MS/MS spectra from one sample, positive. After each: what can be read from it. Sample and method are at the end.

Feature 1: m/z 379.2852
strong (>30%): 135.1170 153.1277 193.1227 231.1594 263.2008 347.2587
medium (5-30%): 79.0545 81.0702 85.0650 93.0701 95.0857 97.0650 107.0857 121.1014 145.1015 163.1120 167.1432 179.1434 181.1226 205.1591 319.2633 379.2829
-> The ion is C23H39O4+. Confidence 0.96. RT 11.5 min.
Peak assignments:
  79.0545: C6H7+
  81.0702: C6H9+
  85.0650: C5H9O+
  93.0701: C7H9+
  95.0857: C7H11+
  97.0650: C6H9O+
  107.0857: C8H11+
  121.1014: C9H13+
  135.1170: C10H15+
  145.1015: C11H13+
  153.1277: C10H17O+
  163.1120: C11H15O+
  167.1432: C11H19O+
  179.1434: C12H19O+
  181.1226: C11H17O2+ (C12H22O2 lost)
  193.1227: C12H17O2+ (C11H22O2 lost)
  205.1591: C14H21O+ (C9H18O3 lost)
  231.1594: C12H23O4+ (C11H16 lost)
  263.2008: C17H27O2+ (C6H12O2 lost)
  319.2633: C21H35O2+ (C2H4O2 lost)
  347.2587: C22H35O3+ (CH4O lost)
  379.2829: C23H39O4+ precursor

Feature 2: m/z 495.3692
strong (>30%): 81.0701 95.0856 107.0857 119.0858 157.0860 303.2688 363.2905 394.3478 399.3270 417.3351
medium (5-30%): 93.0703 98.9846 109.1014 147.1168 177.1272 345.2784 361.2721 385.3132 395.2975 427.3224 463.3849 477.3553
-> C29H51O6+; most likely C29H50O6 as [M+H]+. No structure assigned. Confidence 0.90. RT 11.9 min.
Peak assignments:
  81.0701: C6H9+
  93.0703: C7H9+
  95.0856: C7H11+
  107.0857: C8H11+
  109.1014: C8H13+
  119.0858: C9H11+
  147.1168: C11H15+
  157.0860: C8H13O3+
  177.1272: C12H17O+
  303.2688: C21H35O+ (C8H16O5 lost)
  345.2784: C23H37O2+ (C6H14O4 lost)
  363.2905: C23H39O3+ (C6H12O3 lost)
  399.3270: C27H43O2+ (C2H8O4 lost)
  427.3224: C28H43O3+ (CH8O3 lost)

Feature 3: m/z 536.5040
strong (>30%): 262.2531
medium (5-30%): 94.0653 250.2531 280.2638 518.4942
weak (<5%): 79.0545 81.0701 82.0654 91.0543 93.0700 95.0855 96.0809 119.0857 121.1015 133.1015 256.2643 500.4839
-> C34H66NO3+; most likely C34H65NO3 as [M+H]+. No structure assigned. Confidence 0.99. RT 13.0 min.
Peak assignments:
  94.0653: C6H8N+
  250.2531: C17H32N+
  262.2531: C18H32N+
  280.2638: C18H34NO+
  518.4942: C34H64NO2+ (H2O lost)

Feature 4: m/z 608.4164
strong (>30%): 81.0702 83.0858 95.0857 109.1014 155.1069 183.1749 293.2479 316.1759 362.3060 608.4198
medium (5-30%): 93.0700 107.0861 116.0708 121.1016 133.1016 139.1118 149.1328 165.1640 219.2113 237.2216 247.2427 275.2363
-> The ion is C34H58NO8+. Confidence 0.99. RT 11.7 min.
Peak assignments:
  81.0702: C6H9+
  83.0858: C6H11+
  93.0700: C7H9+
  95.0857: C7H11+
  107.0861: C8H11+
  109.1014: C8H13+
  116.0708: C5H10NO2+
  121.1016: C9H13+
  133.1016: C10H13+
  139.1118: C9H15O+
  149.1328: C11H17+
  155.1069: C9H15O2+
  165.1640: C12H21+
  183.1749: C12H23O+
  219.2113: C16H27+
  237.2216: C16H29O+
  247.2427: C18H31+
  275.2363: C19H31O+
  293.2479: C19H33O2+
  316.1759: C15H26NO6+
  362.3060: C23H40NO2+
  608.4198: C34H58NO8+ precursor

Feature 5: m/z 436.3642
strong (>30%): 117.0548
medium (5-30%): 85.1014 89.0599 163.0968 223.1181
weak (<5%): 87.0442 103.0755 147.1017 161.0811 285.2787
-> C23H50NO6+; most likely C23H46O6 as [M+NH4]+. No structure assigned. Confidence 0.99. RT 11.6 min.
Peak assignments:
  85.1014: C6H13+
  117.0548: C5H9O3+
  163.0968: C7H15O4+
  223.1181: C9H19O6+
Chance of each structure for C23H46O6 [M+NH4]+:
  CCCCCCCCCCCCCCOCCOCCOCCOCC(=O)OC (in silico), p=0.20
  not listed, p=0.80

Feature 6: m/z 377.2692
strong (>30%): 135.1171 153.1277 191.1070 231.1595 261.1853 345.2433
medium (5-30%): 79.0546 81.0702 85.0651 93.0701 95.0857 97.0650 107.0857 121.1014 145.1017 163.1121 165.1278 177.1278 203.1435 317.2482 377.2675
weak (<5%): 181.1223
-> The ion is C23H37O4+. Confidence 0.98. RT 11.4 min.
Peak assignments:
  79.0546: C6H7+
  81.0702: C6H9+
  85.0651: C5H9O+
  93.0701: C7H9+
  95.0857: C7H11+
  97.0650: C6H9O+
  107.0857: C8H11+
  121.1014: C9H13+
  135.1171: C10H15+
  145.1017: C11H13+
  153.1277: C10H17O+
  163.1121: C11H15O+
  165.1278: C11H17O+
  177.1278: C12H17O+
  181.1223: C11H17O2+ (C12H20O2 lost)
  191.1070: C12H15O2+ (C11H22O2 lost)
  203.1435: C14H19O+ (C9H18O3 lost)
  231.1595: C12H23O4+ (C11H14 lost)
  261.1853: C17H25O2+ (C6H12O2 lost)
  317.2482: C21H33O2+ (C2H4O2 lost)
  345.2433: C22H33O3+ (CH4O lost)
  377.2675: C23H37O4+ precursor

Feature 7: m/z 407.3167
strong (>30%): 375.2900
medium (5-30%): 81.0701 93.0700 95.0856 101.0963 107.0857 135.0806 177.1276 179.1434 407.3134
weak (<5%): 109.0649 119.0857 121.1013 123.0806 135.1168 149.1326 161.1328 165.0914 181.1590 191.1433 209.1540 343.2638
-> The ion is C25H43O4+. Confidence 0.97. RT 11.6 min.
Peak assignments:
  81.0701: C6H9+
  93.0700: C7H9+
  95.0856: C7H11+
  101.0963: C6H13O+
  107.0857: C8H11+
  121.1013: C9H13+
  135.0806: C9H11O+
  149.1326: C11H17+
  161.1328: C12H17+
  177.1276: C12H17O+
  179.1434: C12H19O+
  191.1433: C13H19O+
  209.1540: C13H21O2+ (C12H22O2 lost)
  343.2638: C23H35O2+ (C2H8O2 lost)
  375.2900: C24H39O3+ (CH4O lost)
  407.3134: C25H43O4+ precursor

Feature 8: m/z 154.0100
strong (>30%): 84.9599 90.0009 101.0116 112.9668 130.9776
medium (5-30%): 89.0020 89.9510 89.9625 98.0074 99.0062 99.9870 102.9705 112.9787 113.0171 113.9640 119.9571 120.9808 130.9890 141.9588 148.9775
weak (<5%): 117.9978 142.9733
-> No confident match or formula. RT 13.2 min.

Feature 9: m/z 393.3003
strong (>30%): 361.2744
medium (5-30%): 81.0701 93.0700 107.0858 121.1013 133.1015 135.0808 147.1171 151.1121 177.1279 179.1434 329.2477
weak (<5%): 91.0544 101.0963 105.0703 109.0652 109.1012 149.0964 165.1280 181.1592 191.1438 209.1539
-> The ion is C24H41O4+. Confidence 0.99. RT 11.4 min.
Peak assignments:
  81.0701: C6H9+
  91.0544: C7H7+
  93.0700: C7H9+
  101.0963: C6H13O+
  105.0703: C8H9+
  107.0858: C8H11+
  109.0652: C7H9O+
  109.1012: C8H13+
  121.1013: C9H13+
  133.1015: C10H13+
  135.0808: C9H11O+
  147.1171: C11H15+
  149.0964: C10H13O+
  151.1121: C10H15O+
  165.1280: C11H17O+
  177.1279: C12H17O+
  179.1434: C12H19O+
  181.1592: C12H21O+
  191.1438: C13H19O+
  209.1539: C13H21O2+ (C11H20O2 lost)
  329.2477: C22H33O2+ (C2H8O2 lost)
  361.2744: C23H37O3+ (CH4O lost)

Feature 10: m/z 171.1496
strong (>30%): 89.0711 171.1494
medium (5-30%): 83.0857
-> C9H19N2O+; most likely C9H18N2O as [M+H]+. No structure assigned. Confidence 0.93. RT 11.9 min.
Peak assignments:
  83.0857: C6H11+ (C3H8N2O lost)
  89.0711: C3H9N2O+ (C6H10 lost)
  171.1494: C9H19N2O+ precursor

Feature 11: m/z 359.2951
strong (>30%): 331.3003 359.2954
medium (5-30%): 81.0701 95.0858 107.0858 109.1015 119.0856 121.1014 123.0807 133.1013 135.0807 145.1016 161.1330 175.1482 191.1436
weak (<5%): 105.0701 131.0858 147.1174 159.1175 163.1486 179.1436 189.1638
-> The ion is C24H39O2+. Confidence 1.00. RT 11.7 min.
Peak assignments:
  81.0701: C6H9+
  95.0858: C7H11+
  105.0701: C8H9+
  107.0858: C8H11+
  109.1015: C8H13+
  119.0856: C9H11+
  121.1014: C9H13+
  123.0807: C8H11O+
  131.0858: C10H11+
  133.1013: C10H13+
  135.0807: C9H11O+
  145.1016: C11H13+
  147.1174: C11H15+
  159.1175: C12H15+
  161.1330: C12H17+ (C12H22O2 lost)
  163.1486: C12H19+ (C12H20O2 lost)
  175.1482: C13H19+ (C11H20O2 lost)
  179.1436: C12H19O+ (C12H20O lost)
  189.1638: C14H21+ (C10H18O2 lost)
  191.1436: C13H19O+ (C11H20O lost)
  331.3003: C23H39O+ (CO lost)
  359.2954: C24H39O2+ precursor

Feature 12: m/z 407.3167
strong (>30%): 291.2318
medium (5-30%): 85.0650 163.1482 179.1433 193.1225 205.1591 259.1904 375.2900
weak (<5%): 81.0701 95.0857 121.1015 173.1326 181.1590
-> The ion is C25H43O4+. Confidence 0.95. RT 12.0 min.
Peak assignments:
  85.0650: C5H9O+
  163.1482: C12H19+
  179.1433: C12H19O+
  193.1225: C12H17O2+
  205.1591: C14H21O+
  259.1904: C14H27O4+ (C11H16 lost)
  291.2318: C19H31O2+ (C6H12O2 lost)
  375.2900: C24H39O3+ (CH4O lost)

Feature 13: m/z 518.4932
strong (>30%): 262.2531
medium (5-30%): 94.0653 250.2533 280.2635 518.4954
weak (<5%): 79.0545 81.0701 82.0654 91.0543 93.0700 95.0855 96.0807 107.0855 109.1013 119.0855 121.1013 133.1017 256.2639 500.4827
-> C34H64NO2+; most likely C34H65NO3 as [M+H-H2O]+. No structure assigned. Confidence 0.99. RT 13.0 min.
Peak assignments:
  81.0701: C6H9+
  93.0700: C7H9+
  94.0653: C6H8N+
  95.0855: C7H11+
  250.2533: C17H32N+
  256.2639: C16H34NO+
  262.2531: C18H32N+
  280.2635: C18H34NO+
  518.4954: C34H64NO2+ precursor

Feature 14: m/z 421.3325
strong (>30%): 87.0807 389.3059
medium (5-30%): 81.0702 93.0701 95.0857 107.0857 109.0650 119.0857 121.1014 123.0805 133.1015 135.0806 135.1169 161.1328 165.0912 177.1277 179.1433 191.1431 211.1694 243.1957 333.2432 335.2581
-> The ion is C26H45O4+. Confidence 0.94. RT 11.8 min.
Peak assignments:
  81.0702: C6H9+
  87.0807: C5H11O+
  93.0701: C7H9+
  95.0857: C7H11+
  107.0857: C8H11+
  109.0650: C7H9O+
  119.0857: C9H11+
  121.1014: C9H13+
  123.0805: C8H11O+
  133.1015: C10H13+
  135.0806: C9H11O+
  135.1169: C10H15+
  161.1328: C12H17+
  165.0912: C10H13O2+
  177.1277: C12H17O+
  179.1433: C12H19O+
  191.1431: C13H19O+
  211.1694: C13H23O2+
  243.1957: C14H27O3+ (C12H18O lost)
  333.2432: C21H33O3+ (C5H12O lost)
  335.2581: C21H35O3+ (C5H10O lost)
  389.3059: C25H41O3+ (CH4O lost)

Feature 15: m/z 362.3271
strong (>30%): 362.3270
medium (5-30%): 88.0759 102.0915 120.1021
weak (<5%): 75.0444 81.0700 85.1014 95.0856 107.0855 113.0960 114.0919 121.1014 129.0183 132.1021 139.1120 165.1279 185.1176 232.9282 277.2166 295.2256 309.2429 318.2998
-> C20H44NO4+; most likely C20H44NO4 as [M]+. No structure assigned. Confidence 0.97. RT 13.1 min.
Peak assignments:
  75.0444: C3H7O2+
  85.1014: C6H13+
  88.0759: C4H10NO+
  102.0915: C5H12NO+
  113.0960: C7H13O+
  120.1021: C5H14NO2+
  121.1014: C9H13+
  132.1021: C6H14NO2+
  139.1120: C9H15O+
  318.2998: C18H40NO3+ (C2H4O lost)
  362.3270: C20H44NO4+ precursor

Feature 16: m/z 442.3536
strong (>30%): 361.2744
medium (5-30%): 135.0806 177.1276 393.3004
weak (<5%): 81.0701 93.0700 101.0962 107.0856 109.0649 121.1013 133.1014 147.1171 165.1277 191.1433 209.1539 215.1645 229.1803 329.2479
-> C25H48NO5+; most likely C25H44O5 as [M+NH4]+. No structure assigned. Confidence 0.91. RT 11.4 min.
Peak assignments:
  101.0962: C6H13O+
  135.0806: C9H11O+
  177.1276: C12H17O+
  361.2744: C23H37O3+ (C2H11NO2 lost)
  393.3004: C24H41O4+ (CH7NO lost)

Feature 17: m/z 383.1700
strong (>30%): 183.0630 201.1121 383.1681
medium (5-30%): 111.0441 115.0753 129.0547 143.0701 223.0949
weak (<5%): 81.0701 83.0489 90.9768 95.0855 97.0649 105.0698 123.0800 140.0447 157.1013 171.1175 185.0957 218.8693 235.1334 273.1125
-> C17H28NaO8+; most likely C17H28O8 as [M+Na]+. No structure assigned. Confidence 0.97. RT 13.2 min.
Peak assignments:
  81.0701: C6H9+
  83.0489: C5H7O+
  95.0855: C7H11+
  97.0649: C6H9O+
  105.0698: C8H9+
  111.0441: C6H7O2+
  115.0753: C6H11O2+
  123.0800: C8H11O+
  129.0547: C6H9O3+
  143.0701: C7H11O3+
  157.1013: C12H13+
  171.1175: C13H15+
  183.0630: C7H12NaO4+
  185.0957: C13H13O+ (C4H15NaO7 lost)
  201.1121: C10H17O4+ (C7H11NaO4 lost)
  223.0949: C10H16NaO4+ (C7H12O4 lost)
  235.1334: C14H19O3+ (C3H9NaO5 lost)
  273.1125: C16H17O4+ (CH11NaO4 lost)
  383.1681: C17H28NaO8+ precursor

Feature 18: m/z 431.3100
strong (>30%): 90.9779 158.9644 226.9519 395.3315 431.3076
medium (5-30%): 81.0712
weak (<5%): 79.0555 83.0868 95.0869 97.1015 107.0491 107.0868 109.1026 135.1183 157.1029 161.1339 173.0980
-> No annotation. RT 13.0 min.

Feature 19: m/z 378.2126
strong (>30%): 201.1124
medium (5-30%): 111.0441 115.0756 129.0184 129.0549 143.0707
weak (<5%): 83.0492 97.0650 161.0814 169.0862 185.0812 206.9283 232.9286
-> C17H32NO8+; most likely C17H28O8 as [M+NH4]+. No structure assigned. Confidence 0.99. RT 13.2 min.
Peak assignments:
  111.0441: C6H7O2+
  115.0756: C6H11O2+
  129.0184: C5H5O4+
  129.0549: C6H9O3+
  143.0707: C7H11O3+
  161.0814: C7H13O4+
  185.0812: C9H13O4+ (C8H19NO4 lost)
  201.1124: C10H17O4+ (C7H15NO4 lost)

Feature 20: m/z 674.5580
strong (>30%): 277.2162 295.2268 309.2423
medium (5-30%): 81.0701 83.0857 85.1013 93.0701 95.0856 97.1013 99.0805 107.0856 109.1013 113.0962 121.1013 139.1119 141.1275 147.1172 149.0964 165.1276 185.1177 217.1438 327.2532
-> C38H76NO8+; most likely C38H72O8 as [M+NH4]+. No structure assigned. Confidence 0.97. RT 12.3 min.
Peak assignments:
  81.0701: C6H9+
  83.0857: C6H11+
  85.1013: C6H13+
  93.0701: C7H9+
  95.0856: C7H11+
  97.1013: C7H13+
  99.0805: C6H11O+
  107.0856: C8H11+
  109.1013: C8H13+
  113.0962: C7H13O+
  121.1013: C9H13+
  139.1119: C9H15O+
  141.1275: C9H17O+
  147.1172: C11H15+
  149.0964: C10H13O+
  165.1276: C11H17O+
  185.1177: C10H17O3+
  217.1438: C11H21O4+
  277.2162: C18H29O2+
  295.2268: C18H31O3+
  309.2423: C19H33O3+
  327.2532: C19H35O4+

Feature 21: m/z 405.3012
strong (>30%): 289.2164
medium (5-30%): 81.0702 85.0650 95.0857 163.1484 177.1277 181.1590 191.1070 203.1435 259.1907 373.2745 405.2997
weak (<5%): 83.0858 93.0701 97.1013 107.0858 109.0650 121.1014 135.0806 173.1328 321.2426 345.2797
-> C25H41O4+; most likely C25H40O4 as [M+H]+. No structure assigned. Confidence 0.90. RT 11.9 min.
Peak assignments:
  81.0702: C6H9+
  85.0650: C5H9O+
  95.0857: C7H11+
  163.1484: C12H19+
  173.1328: C13H17+
  177.1277: C12H17O+
  181.1590: C12H21O+
  191.1070: C12H15O2+
  203.1435: C14H19O+
  259.1907: C14H27O4+ (C11H14 lost)
  289.2164: C19H29O2+ (C6H12O2 lost)
  373.2745: C24H37O3+ (CH4O lost)
  405.2997: C25H41O4+ precursor

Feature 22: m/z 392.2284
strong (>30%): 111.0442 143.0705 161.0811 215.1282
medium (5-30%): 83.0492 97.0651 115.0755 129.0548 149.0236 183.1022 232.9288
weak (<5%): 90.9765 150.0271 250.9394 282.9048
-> C18H34NO8+; most likely C18H30O8 as [M+NH4]+. No structure assigned. Confidence 0.99. RT 13.2 min.
Peak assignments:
  83.0492: C5H7O+
  97.0651: C6H9O+
  111.0442: C6H7O2+
  115.0755: C6H11O2+
  129.0548: C6H9O3+
  143.0705: C7H11O3+
  149.0236: C8H5O3+
  161.0811: C7H13O4+
  183.1022: C10H15O3+
  215.1282: C11H19O4+ (C7H15NO4 lost)
Chance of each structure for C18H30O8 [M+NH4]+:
  COC(=O)CCCCC(=O)OCCCCOC(=O)CCCCC(=O)OC, p=0.16
  not listed, p=0.84

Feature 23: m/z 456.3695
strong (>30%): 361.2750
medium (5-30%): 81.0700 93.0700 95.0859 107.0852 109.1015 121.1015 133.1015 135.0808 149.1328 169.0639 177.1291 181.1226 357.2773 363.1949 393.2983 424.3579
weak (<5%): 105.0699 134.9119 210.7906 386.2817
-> The ion is C26H50NO5+. Confidence 0.96. RT 11.4 min.
Peak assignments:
  81.0700: C6H9+
  93.0700: C7H9+
  95.0859: C7H11+
  105.0699: C8H9+
  107.0852: C8H11+
  109.1015: C8H13+
  121.1015: C9H13+
  133.1015: C10H13+
  135.0808: C9H11O+
  149.1328: C11H17+
  181.1226: C11H17O2+
  361.2750: C23H37O3+ (C3H13NO2 lost)

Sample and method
Source given for the study: environmental samples
Acquired on: Q Exactive
Study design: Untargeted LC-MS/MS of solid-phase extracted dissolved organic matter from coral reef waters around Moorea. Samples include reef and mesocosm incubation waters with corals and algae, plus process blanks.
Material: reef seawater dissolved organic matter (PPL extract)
Setting: coral reef, Moorea
Extract: solid-phase extraction (PPL)
Data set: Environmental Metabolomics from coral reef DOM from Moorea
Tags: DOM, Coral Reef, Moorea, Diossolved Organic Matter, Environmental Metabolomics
